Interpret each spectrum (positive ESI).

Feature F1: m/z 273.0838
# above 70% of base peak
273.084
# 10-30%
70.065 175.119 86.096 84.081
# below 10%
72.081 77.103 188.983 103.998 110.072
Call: Composition C12H14N2NaO4+; not identified further. Another ion of the same compound would help confirm this. Estimated probability 0.91. It comes off at 1.2 min.
Annotated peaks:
- 70.065 = C4H8N+
- 72.081 = C4H10N+
- 84.081 = C5H10N+ loss of C7H4NNaO4
- 103.998 = C2H2NO4+ loss of C10H12NNa
- 273.084 = C12H14N2NaO4+ (precursor)

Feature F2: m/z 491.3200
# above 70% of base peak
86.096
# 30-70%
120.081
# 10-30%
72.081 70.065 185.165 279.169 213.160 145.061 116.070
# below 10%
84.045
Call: Ion C26H43N4O5+, likely [M+H]+ of C26H42N4O5; structure open. Estimated probability 0.97. It comes off at 3.6 min.
Annotated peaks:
- 70.065 = C4H8N+
- 72.081 = C4H10N+
- 84.045 = C4H6NO+
- 86.096 = C5H12N+
- 116.070 = C5H10NO2+
- 120.081 = C8H10N+
- 145.061 = C5H9N2O3+
- 185.165 = C10H21N2O+
- 213.160 = C11H21N2O2+
- 279.169 = C15H23N2O3+

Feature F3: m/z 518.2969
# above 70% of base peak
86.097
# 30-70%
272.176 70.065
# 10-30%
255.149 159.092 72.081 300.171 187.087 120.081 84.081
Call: Ion C26H40N5O6+, likely [M+H]+ of C26H39N5O6; structure open. Class: Polypeptides. Estimated probability 0.91. It comes off at 3.2 min.
Annotated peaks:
- 70.065 = C4H8N+
- 72.081 = C4H10N+
- 84.081 = C5H10N+
- 86.097 = C5H12N+
- 120.081 = C8H10N+
- 159.092 = C10H11N2+
- 187.087 = C11H11N2O+
- 255.149 = C16H19N2O+
- 272.176 = C16H22N3O+
- 300.171 = C17H22N3O2+

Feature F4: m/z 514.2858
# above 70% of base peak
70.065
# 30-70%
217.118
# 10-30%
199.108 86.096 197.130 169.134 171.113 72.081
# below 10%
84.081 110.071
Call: Ion C23H40N5O8+, likely [M+H]+ of C23H39N5O8; structure open. Class: Peptidomimetics. Estimated probability 0.98. It comes off at 0.9 min.
Annotated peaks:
- 70.065 = C4H8N+
- 72.081 = C4H10N+
- 84.081 = C5H10N+
- 86.096 = C5H12N+
- 110.071 = C5H8N3+
- 169.134 = C9H17N2O+
- 171.113 = C8H15N2O2+
- 199.108 = C9H15N2O3+
- 217.118 = C9H17N2O4+
Chance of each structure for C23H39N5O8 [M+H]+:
- CC(C)C(N)C(=O)N1CCCC1C(=O)NC(C(=O)N1CCCC1C(=O)NC(C(=O)O)C(C)O)C(C)O (in silico) 19%
- other 81%

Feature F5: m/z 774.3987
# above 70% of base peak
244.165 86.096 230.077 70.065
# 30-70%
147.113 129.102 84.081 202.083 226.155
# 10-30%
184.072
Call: Ion C32H56N9O13+, likely [M+H]+ of C32H55N9O13; structure open. Estimated probability 0.91. It comes off at 0.6 min.
Annotated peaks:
- 70.065 = C4H8N+
- 84.081 = C5H10N+
- 86.096 = C5H12N+
- 147.113 = C6H15N2O2+
- 184.072 = C7H10N3O3+
- 226.155 = C11H20N3O2+
- 230.077 = C8H12N3O5+
- 244.165 = C11H22N3O3+

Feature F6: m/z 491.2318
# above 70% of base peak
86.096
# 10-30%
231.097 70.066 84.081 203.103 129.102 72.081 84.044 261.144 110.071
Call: Composition C20H35N4O10+; not identified further. Estimated probability 0.91. It comes off at 0.6 min.
Annotated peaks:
- 70.066 = C4H8N+
- 72.081 = C4H10N+
- 84.044 = C4H6NO+
- 84.081 = C5H10N+
- 86.096 = C5H12N+
- 110.071 = C5H8N3+
- 203.103 = C8H15N2O4+
- 231.097 = C9H15N2O5+
- 261.144 = C11H21N2O5+

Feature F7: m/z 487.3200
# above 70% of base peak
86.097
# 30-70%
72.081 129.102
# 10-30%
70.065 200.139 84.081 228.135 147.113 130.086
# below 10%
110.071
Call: Composition C22H43N6O6+; not identified further. Class: Polypeptides. Estimated probability 0.99. It comes off at 1.2 min.
Annotated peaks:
- 70.065 = C4H8N+
- 72.081 = C4H10N+
- 84.081 = C5H10N+
- 86.097 = C5H12N+
- 110.071 = C5H8N3+
- 130.086 = C6H12NO2+
- 147.113 = C6H15N2O2+
- 200.139 = C9H18N3O2+
- 228.135 = C10H18N3O3+

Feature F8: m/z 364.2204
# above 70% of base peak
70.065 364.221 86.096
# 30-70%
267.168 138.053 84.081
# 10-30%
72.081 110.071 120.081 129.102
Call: Ion C17H31N3NaO4+, likely [M+Na]+ of C17H31N3O4; structure open. Estimated probability 0.93. It comes off at 2.3 min.
Annotated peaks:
- 70.065 = C4H8N+
- 72.081 = C4H10N+
- 84.081 = C5H10N+
- 86.096 = C5H12N+
- 110.071 = C5H8N3+
- 120.081 = C8H10N+
- 138.053 = C5H9NNaO2+
- 267.168 = C12H24N2NaO3+ loss of C5H7NO
- 364.221 = C17H31N3NaO4+ (precursor)
Chance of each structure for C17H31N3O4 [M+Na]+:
- Ile-Leu-Pro, CCC(C)C(N)C(=O)NC(CC(C)C)C(=O)N1CCCC1C(=O)O 6%
- Ile-Ile-Pro, CCC(C)C(N)C(=O)NC(C(=O)N1CCCC1C(=O)O)C(C)CC 5%
- other 89%

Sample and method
Source: Mus musculus
Acquired on: Q Exactive
Material: caecum
Extract: methanol-water (1:1)
Method: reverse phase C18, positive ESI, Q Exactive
Data set: ABX 3D Mouse Plates 1-16
